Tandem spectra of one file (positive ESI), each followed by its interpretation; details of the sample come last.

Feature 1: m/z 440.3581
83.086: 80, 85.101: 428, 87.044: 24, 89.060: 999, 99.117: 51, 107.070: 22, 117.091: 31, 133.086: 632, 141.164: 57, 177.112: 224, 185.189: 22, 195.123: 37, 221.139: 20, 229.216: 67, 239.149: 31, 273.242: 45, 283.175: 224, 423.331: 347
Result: Likely formula C22H46O7 ([M+NH4]+, ion C22H50NO7+). Likely class: Organooxygen compounds. Estimated probability 1.00.
Candidates for C22H46O7 [M+NH4]+, with the chance of each: CCCCCCCCCCOCCOCCOCCOCCOCCOCCO 0.45; CC(C)CCCCCCCOCCOCCOCCOCCOCCOCCO 0.06; not listed 0.49
Fragment ions: 83.086: C6H11+; 85.101: C6H13+; 89.060: C4H9O2+; 99.117: C7H15+; 133.086: C6H13O3+; 141.164: C10H21+; 177.112: C8H17O4+; 229.216: C14H29O2+; 283.175: C12H27O7+; 423.331: C22H47O7+

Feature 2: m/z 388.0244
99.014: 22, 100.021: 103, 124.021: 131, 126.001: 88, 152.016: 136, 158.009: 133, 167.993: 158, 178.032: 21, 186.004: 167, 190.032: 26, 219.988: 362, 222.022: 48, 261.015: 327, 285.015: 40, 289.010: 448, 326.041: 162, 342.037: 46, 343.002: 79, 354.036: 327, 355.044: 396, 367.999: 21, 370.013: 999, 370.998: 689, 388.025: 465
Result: Likely formula C17H13N3O2S3 ([M+H]+, ion C17H14N3O2S3+). Estimated probability 0.97.
Fragment ions: 100.021: C4H6NS+; 124.021: C6H6NS+; 126.001: C5H4NOS+; 152.016: C7H6NOS+; 158.009: C6H8NS2+; 167.993: C7H6NS2+; 186.004: C7H8NOS2+; 219.988: C10H6NOS2+; 261.015: C12H9N2OS2+; 289.010: C13H9N2O2S2+; 326.041: C16H12N3OS2+; 342.037: C16H12N3O2S2+; 343.002: C16H11N2OS3+; 354.036: C17H12N3O2S2+; 355.044: C17H13N3O2S2+•; 370.013: C17H12N3OS3+; 370.998: C17H11N2O2S3+; 388.025: C17H14N3O2S3+ (precursor)

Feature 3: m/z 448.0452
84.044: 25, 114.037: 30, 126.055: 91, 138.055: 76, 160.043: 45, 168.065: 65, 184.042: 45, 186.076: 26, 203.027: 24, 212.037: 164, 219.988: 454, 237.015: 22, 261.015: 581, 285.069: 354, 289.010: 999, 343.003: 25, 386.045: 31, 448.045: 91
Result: Likely formula C19H17N3O4S3 ([M+H]+, ion C19H18N3O4S3+). Estimated probability 0.96.
Fragment ions: 126.055: C6H8NO2+; 138.055: C7H8NO2+; 160.043: C6H10NO2S+; 168.065: C8H10NO3+; 184.042: C8H10NO2S+; 212.037: C9H10NO3S+; 219.988: C10H6NOS2+; 261.015: C12H9N2OS2+; 285.069: C15H13N2O2S+; 289.010: C13H9N2O2S2+; 448.045: C19H18N3O4S3+ (precursor)

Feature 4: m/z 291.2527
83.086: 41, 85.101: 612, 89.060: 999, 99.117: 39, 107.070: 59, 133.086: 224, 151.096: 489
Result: Likely formula C16H34O4 ([M+H]+, ion C16H35O4+). Likely class: Organooxygen compounds. Estimated probability 1.00.
Candidates for C16H34O4 [M+H]+, with the chance of each: 2-[2-(2-decoxyethoxy)ethoxy]ethanol, CCCCCCCCCCOCCOCCOCCO 0.30; 2-[2-[2-(8-methylnonoxy)ethoxy]ethoxy]ethanol, CC(C)CCCCCCCOCCOCCOCCO 0.16; 2-[2-[2-(7-methylnonoxy)ethoxy]ethoxy]ethanol, CCC(C)CCCCCCOCCOCCOCCO 0.06; 2-[2-[2-(3-methylnonoxy)ethoxy]ethoxy]ethanol, CCCCCCC(C)CCOCCOCCOCCO 0.06; not listed 0.42
Fragment ions: 83.086: C6H11+; 85.101: C6H13+; 107.070: C4H11O3+; 151.096: C6H15O4+

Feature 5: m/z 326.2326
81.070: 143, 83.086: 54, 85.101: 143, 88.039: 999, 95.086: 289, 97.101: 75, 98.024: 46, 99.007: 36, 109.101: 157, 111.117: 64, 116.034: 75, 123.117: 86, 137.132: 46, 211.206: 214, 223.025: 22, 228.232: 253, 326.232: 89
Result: The ion is C18H32NO4+. Likely class: Carboxylic acids and derivatives. Estimated probability 1.00.
Fragment ions: 81.070: C6H9+; 83.086: C6H11+; 85.101: C6H13+; 88.039: C3H6NO2+; 95.086: C7H11+; 97.101: C7H13+; 98.024: C4H4NO2+; 109.101: C8H13+; 111.117: C8H15+; 116.034: C4H6NO3+; 123.117: C9H15+; 137.132: C10H17+; 211.206: C14H27O+; 228.232: C14H30NO+; 326.232: C18H32NO4+ (precursor)

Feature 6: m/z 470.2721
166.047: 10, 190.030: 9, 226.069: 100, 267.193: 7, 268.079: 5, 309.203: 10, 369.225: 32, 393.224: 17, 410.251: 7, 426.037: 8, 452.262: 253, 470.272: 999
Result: Formula only (level 4): C22H41NO8, [M+Na]+.
Fragment ions: 226.069: C8H13NNaO5+; 309.203: C16H30NaO4+; 369.225: C18H34NaO6+; 393.224: C20H34NaO6+; 452.262: C22H39NNaO7+; 470.272: C22H41NNaO8+ (precursor)

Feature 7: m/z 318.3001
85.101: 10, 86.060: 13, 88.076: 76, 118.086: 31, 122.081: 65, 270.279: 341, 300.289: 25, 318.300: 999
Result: The ion is C18H40NO3+. Estimated probability 0.99.
Candidates for C18H39NO3 [M+H]+, with the chance of each: N,N-bis(2-hydroxyethyl)tetradecan-1-amine oxide, CCCCCCCCCCCCCC[N+]([O-])(CCO)CCO 0.27; not listed 0.73
Fragment ions: 88.076: C4H10NO+; 118.086: C5H12NO2+; 122.081: C4H12NO3+; 270.279: C17H36NO+; 300.289: C18H38NO2+; 318.300: C18H40NO3+ (precursor)

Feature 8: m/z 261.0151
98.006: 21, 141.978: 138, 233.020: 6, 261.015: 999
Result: Likely formula C12H8N2OS2 ([M+H]+, ion C12H9N2OS2+). Likely class: Azoles. Estimated probability 0.91.
Candidates for C12H8N2OS2 [M+H]+, with the chance of each: 4-[4-(1,3-thiazol-2-yl)-1,3-thiazol-2-yl]phenol, Oc1ccc(-c2nc(-c3nccs3)cs2)cc1 0.04; 2-[4-(1,3-thiazol-2-yl)-1,3-thiazol-2-yl]phenol, Oc1ccccc1-c1nc(-c2nccs2)cs1 0.04; 3-[4-(1,3-thiazol-2-yl)-1,3-thiazol-2-yl]phenol, Oc1cccc(-c2nc(-c3nccs3)cs2)c1 0.04; not listed 0.88
Fragment ions: 98.006: C4H4NS+; 141.978: C5H4NS2+; 233.020: C11H9N2S2+; 261.015: C12H9N2OS2+ (precursor)

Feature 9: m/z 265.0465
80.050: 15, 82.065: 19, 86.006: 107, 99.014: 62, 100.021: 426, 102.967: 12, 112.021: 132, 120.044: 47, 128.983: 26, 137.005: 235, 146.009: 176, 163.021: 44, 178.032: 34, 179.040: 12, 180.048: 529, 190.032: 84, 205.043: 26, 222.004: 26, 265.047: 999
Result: Likely formula C12H12N2OS2 ([M+H]+, ion C12H13N2OS2+). Likely class: Phenols. Estimated probability 0.98.
Candidates for C12H12N2OS2 [M+H]+, with the chance of each: Oc1ccccc1C1=NC(C2N=CCS2)CS1 (in silico) 0.15; not listed 0.85
Fragment ions: 86.006: C3H4NS+; 100.021: C4H6NS+; 112.021: C5H6NS+; 120.044: C7H6NO+; 128.983: C5H5S2+; 137.005: C7H5OS+; 146.009: C5H8NS2+; 163.021: C9H7OS+; 178.032: C9H8NOS+; 180.048: C9H10NOS+; 190.032: C10H8NOS+; 205.043: C10H9N2OS+; 222.004: C10H8NOS2+; 265.047: C12H13N2OS2+ (precursor)

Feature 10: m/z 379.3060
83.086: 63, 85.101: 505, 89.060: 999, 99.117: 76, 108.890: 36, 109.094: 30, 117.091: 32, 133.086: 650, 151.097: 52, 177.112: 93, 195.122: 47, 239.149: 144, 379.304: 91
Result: The ion is C20H43O6+. Likely class: Organooxygen compounds. Estimated probability 1.00.
Fragment ions: 83.086: C6H11+; 85.101: C6H13+; 89.060: C4H9O2+; 99.117: C7H15+; 133.086: C6H13O3+; 151.097: C6H15O4+; 177.112: C8H17O4+; 195.122: C8H19O5+; 239.149: C10H23O6+; 379.304: C20H43O6+ (precursor)

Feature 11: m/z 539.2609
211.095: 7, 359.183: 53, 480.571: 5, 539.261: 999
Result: The ion is C29H40NaO8+. Estimated probability 0.97.
Fragment ions: 359.183: C19H28NaO5+; 539.261: C29H40NaO8+ (precursor)

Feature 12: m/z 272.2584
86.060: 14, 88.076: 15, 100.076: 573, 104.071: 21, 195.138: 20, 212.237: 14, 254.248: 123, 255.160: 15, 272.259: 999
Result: Likely formula C16H33NO2 ([M+H]+, ion C16H34NO2+). Estimated probability 0.96.
Candidates for C16H33NO2 [M+H]+, with the chance of each: 4-dodecyl-4-oxidomorpholin-4-ium, CCCCCCCCCCCC[N+]1([O-])CCOCC1 0.23; not listed 0.77
Fragment ions: 100.076: C5H10NO+; 254.248: C16H32NO+; 272.259: C16H34NO2+ (precursor)

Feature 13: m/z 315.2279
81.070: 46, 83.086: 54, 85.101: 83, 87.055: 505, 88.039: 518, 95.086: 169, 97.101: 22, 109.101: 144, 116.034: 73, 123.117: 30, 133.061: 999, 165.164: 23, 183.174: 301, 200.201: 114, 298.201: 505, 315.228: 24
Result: Likely formula C16H30N2O4 ([M+H]+, ion C16H31N2O4+). Likely class: Carboxylic acids and derivatives. Estimated probability 0.99.
Fragment ions: 81.070: C6H9+; 83.086: C6H11+; 85.101: C6H13+; 87.055: C3H7N2O+; 88.039: C3H6NO2+; 95.086: C7H11+; 109.101: C8H13+; 116.034: C4H6NO3+; 133.061: C4H9N2O3+; 183.174: C12H23O+; 200.201: C12H26NO+; 298.201: C16H28NO4+; 315.228: C16H31N2O4+ (precursor)

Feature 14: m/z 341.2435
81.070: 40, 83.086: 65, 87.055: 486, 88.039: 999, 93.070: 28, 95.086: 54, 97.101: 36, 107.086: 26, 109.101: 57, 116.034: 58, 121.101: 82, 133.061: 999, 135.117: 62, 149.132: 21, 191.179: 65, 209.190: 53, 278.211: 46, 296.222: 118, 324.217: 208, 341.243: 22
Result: Likely formula C18H32N2O4 ([M+H]+, ion C18H33N2O4+). Likely class: Carboxylic acids and derivatives. Estimated probability 0.92.
Fragment ions: 81.070: C6H9+; 83.086: C6H11+; 87.055: C3H7N2O+; 88.039: C3H6NO2+; 95.086: C7H11+; 109.101: C8H13+; 116.034: C4H6NO3+; 121.101: C9H13+; 133.061: C4H9N2O3+; 135.117: C10H15+; 191.179: C14H23+; 209.190: C14H25O+; 278.211: C17H28NO2+; 296.222: C17H30NO3+; 324.217: C18H30NO4+; 341.243: C18H33N2O4+ (precursor)

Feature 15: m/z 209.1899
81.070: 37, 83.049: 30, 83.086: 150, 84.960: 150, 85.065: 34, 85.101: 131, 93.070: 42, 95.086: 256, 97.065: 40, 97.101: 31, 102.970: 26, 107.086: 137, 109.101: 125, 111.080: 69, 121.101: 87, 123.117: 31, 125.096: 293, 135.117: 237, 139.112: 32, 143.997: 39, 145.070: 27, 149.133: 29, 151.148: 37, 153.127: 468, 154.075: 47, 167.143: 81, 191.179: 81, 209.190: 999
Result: The ion is C14H25O+. Estimated probability 1.00.
Candidates for C14H26O2 [M+H-H2O]+, with the chance of each: 2,4,7,9-Tetramethyl-5-decyne-4,7-diol, CC(C)CC(C)(O)C#CC(C)(O)CC(C)C 0.30; not listed 0.70
Fragment ions: 81.070: C6H9+; 83.049: C5H7O+; 83.086: C6H11+; 85.065: C5H9O+; 85.101: C6H13+; 93.070: C7H9+; 95.086: C7H11+; 97.065: C6H9O+; 97.101: C7H13+; 107.086: C8H11+; 109.101: C8H13+; 111.080: C7H11O+; 121.101: C9H13+; 123.117: C9H15+; 125.096: C8H13O+; 135.117: C10H15+; 139.112: C9H15O+; 149.133: C11H17+; 151.148: C11H19+; 153.127: C10H17O+; 167.143: C11H19O+; 191.179: C14H23+; 209.190: C14H25O+ (precursor)

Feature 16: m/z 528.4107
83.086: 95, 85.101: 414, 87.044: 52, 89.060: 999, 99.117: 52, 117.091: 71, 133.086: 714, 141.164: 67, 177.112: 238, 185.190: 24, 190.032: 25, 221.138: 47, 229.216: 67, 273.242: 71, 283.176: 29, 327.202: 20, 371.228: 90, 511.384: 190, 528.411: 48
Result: Likely formula C26H54O9 ([M+NH4]+, ion C26H58NO9+). Likely class: Organooxygen compounds. Estimated probability 0.99.
Candidates for C26H54O9 [M+NH4]+, with the chance of each: CCCCCCCCCCOCCOCCOCCOCCOCCOCCOCCOCCO 0.46; CC(C)CCCCCCCOCCOCCOCCOCCOCCOCCOCCOCCO 0.05; not listed 0.49
Fragment ions: 83.086: C6H11+; 85.101: C6H13+; 87.044: C4H7O2+; 89.060: C4H9O2+; 99.117: C7H15+; 117.091: C6H13O2+; 133.086: C6H13O3+; 141.164: C10H21+; 177.112: C8H17O4+; 221.138: C10H21O5+; 229.216: C14H29O2+; 273.242: C16H33O3+; 371.228: C16H35O9+; 511.384: C26H55O9+; 528.411: C26H58NO9+ (precursor)

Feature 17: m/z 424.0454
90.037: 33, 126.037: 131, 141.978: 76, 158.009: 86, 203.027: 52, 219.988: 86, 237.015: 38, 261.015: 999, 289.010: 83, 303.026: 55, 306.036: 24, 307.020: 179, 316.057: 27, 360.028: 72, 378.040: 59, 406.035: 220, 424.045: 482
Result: Likely formula C17H17N3O4S3 ([M+H]+, ion C17H18N3O4S3+). Likely class: Carboxylic acids and derivatives. Estimated probability 0.98.
Fragment ions: 126.037: C6H8NS+; 141.978: C5H4NS2+; 158.009: C6H8NS2+; 203.027: C10H7N2OS+; 219.988: C10H6NOS2+; 261.015: C12H9N2OS2+; 289.010: C13H9N2O2S2+; 303.026: C14H11N2O2S2+; 307.020: C13H11N2O3S2+; 360.028: C16H14N3OS3+; 378.040: C16H16N3O2S3+; 406.035: C17H16N3O3S3+; 424.045: C17H18N3O4S3+ (precursor)

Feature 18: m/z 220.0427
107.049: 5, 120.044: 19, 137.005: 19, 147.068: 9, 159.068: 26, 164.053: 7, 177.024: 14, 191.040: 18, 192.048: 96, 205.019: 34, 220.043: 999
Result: The ion is C11H10NO2S+. Estimated probability 0.99.
Fragment ions: 107.049: C7H7O+; 120.044: C7H6NO+; 137.005: C7H5OS+; 159.068: C10H9NO+•; 164.053: C9H10NS+; 177.024: C9H7NOS+•; 191.040: C10H9NOS+•; 192.048: C10H10NOS+; 205.019: C10H7NO2S+•; 220.043: C11H10NO2S+ (precursor)

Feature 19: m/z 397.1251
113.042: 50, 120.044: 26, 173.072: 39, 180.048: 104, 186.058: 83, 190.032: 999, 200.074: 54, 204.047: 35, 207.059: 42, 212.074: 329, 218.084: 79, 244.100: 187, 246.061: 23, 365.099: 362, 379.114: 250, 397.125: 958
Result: Likely formula C18H24N2O4S2 ([M+H]+, ion C18H25N2O4S2+). Estimated probability 0.98.
Candidates for C18H24N2O4S2 [M+H]+, with the chance of each: COC(=O)C(C)(C)C(O)C1CSC(C2CSC(c3ccccc3O)=N2)N1 (in silico) 0.06; COC(=O)C(C)CC(O)C1CSC(C2CSC(c3ccccc3O)=N2)N1 (in silico) 0.05; COC(=O)CCCC(O)C1CSC(C2CSC(c3ccccc3O)=N2)N1 (in silico) 0.03; not listed 0.86
Fragment ions: 113.042: C6H9S+; 180.048: C9H10NOS+; 186.058: C8H12NO2S+; 190.032: C10H8NOS+; 200.074: C9H14NO2S+; 207.059: C10H11N2OS+; 212.074: C10H14NO2S+; 218.084: C9H16NO3S+; 244.100: C11H18NO3S+; 365.099: C17H21N2O3S2+; 379.114: C18H23N2O3S2+; 397.125: C18H25N2O4S2+ (precursor)

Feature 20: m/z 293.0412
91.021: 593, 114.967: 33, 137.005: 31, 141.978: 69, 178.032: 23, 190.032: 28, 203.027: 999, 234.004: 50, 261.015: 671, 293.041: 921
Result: Likely formula C13H12N2O2S2 ([M+H]+, ion C13H13N2O2S2+). Estimated probability 0.86.
Candidates for C13H12N2O2S2 [M+H]+, with the chance of each: COC1CSC(c2csc(-c3ccccc3O)n2)=N1 (in silico) 0.13; not listed 0.87
Fragment ions: 91.021: C3H7OS+; 141.978: C5H4NS2+; 203.027: C10H7N2OS+; 234.004: C11H8NOS2+; 261.015: C12H9N2OS2+; 293.041: C13H13N2O2S2+ (precursor)

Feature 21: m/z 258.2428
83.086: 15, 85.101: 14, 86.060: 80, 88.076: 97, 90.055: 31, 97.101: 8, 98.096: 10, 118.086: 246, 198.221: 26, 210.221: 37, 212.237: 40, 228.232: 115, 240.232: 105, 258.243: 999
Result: The ion is C15H32NO2+. Estimated probability 0.98.
Fragment ions: 83.086: C6H11+; 85.101: C6H13+; 86.060: C4H8NO+; 88.076: C4H10NO+; 90.055: C3H8NO2+; 98.096: C6H12N+; 118.086: C5H12NO2+; 198.221: C13H28N+; 210.221: C14H28N+; 212.237: C14H30N+; 228.232: C14H30NO+; 240.232: C15H30NO+; 258.243: C15H32NO2+ (precursor)

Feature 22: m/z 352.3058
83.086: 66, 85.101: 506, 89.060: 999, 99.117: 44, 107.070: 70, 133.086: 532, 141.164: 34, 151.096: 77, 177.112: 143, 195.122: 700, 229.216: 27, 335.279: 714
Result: Likely formula C18H38O5 ([M+NH4]+, ion C18H42NO5+). Likely class: Organooxygen compounds. Estimated probability 0.99.
Candidates for C18H38O5 [M+NH4]+, with the chance of each: 2-[2-[2-(2-decoxyethoxy)ethoxy]ethoxy]ethanol, CCCCCCCCCCOCCOCCOCCOCCO 0.37; 2-[2-[2-[2-(8-methylnonoxy)ethoxy]ethoxy]ethoxy]ethanol, CC(C)CCCCCCCOCCOCCOCCOCCO 0.05; not listed 0.58
Fragment ions: 83.086: C6H11+; 85.101: C6H13+; 99.117: C7H15+; 107.070: C4H11O3+; 151.096: C6H15O4+; 195.122: C8H19O5+; 335.279: C18H39O5+
